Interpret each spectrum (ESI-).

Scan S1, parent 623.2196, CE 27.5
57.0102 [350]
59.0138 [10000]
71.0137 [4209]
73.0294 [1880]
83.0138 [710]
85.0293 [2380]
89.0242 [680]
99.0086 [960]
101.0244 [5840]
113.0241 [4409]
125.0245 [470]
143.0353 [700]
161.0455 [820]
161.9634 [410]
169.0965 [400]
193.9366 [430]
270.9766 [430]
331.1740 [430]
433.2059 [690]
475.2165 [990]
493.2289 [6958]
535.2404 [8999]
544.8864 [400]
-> Ion formula C26H39O17-; adduct and structure open. Confidence 0.96.
Assigned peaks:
  m/z 59.0138 C2H3O2-
  m/z 71.0137 C3H3O2-
  m/z 73.0294 C3H5O2-
  m/z 83.0138 C4H3O2-
  m/z 85.0293 C4H5O2-
  m/z 89.0242 C3H5O3-
  m/z 99.0086 C4H3O3-
  m/z 101.0244 C4H5O3-
  m/z 113.0241 C5H5O3-
  m/z 125.0245 C6H5O3-
  m/z 143.0353 C6H7O4-
  m/z 161.0455 C6H9O5-
  m/z 493.2289 C22H37O12- (loss of C4H2O5)
  m/z 535.2404 C24H39O13- (loss of C2O4)

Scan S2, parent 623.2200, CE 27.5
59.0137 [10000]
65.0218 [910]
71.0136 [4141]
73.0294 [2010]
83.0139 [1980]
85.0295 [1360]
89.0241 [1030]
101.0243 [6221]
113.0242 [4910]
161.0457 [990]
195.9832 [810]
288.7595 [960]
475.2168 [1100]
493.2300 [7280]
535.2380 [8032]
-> Ion formula C26H39O17-; adduct and structure open. Confidence 0.96.
Assigned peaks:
  m/z 59.0137 C2H3O2-
  m/z 71.0136 C3H3O2-
  m/z 73.0294 C3H5O2-
  m/z 83.0139 C4H3O2-
  m/z 85.0295 C4H5O2-
  m/z 89.0241 C3H5O3-
  m/z 101.0243 C4H5O3-
  m/z 113.0242 C5H5O3-
  m/z 161.0457 C6H9O5-
  m/z 493.2300 C22H37O12- (loss of C4H2O5)

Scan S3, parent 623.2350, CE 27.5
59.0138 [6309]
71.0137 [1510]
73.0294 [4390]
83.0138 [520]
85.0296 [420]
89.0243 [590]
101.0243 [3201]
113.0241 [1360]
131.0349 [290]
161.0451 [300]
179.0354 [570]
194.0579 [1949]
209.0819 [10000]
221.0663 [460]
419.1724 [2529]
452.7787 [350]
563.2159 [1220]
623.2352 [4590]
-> Ion formula C30H39O14-; adduct and structure open. Confidence 0.99.
Assigned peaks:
  m/z 59.0138 C2H3O2-
  m/z 71.0137 C3H3O2-
  m/z 73.0294 C3H5O2-
  m/z 83.0138 C4H3O2-
  m/z 85.0296 C4H5O2-
  m/z 89.0243 C3H5O3-
  m/z 101.0243 C4H5O3-
  m/z 113.0241 C5H5O3-
  m/z 179.0354 C9H7O4-
  m/z 194.0579 C10H10O4-•
  m/z 209.0819 C11H13O4-
  m/z 221.0663 C8H13O7-
  m/z 419.1724 C22H27O8-
  m/z 563.2159 C28H35O12- (loss of C2H4O2)
  m/z 623.2352 precursor

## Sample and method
Species named by the depositors: Selaginella moellendorffii
Acquired on: Q Exactive
Title: Reference metabolome of Selaginella moellendorffii, several tissues, redundant spectra removed
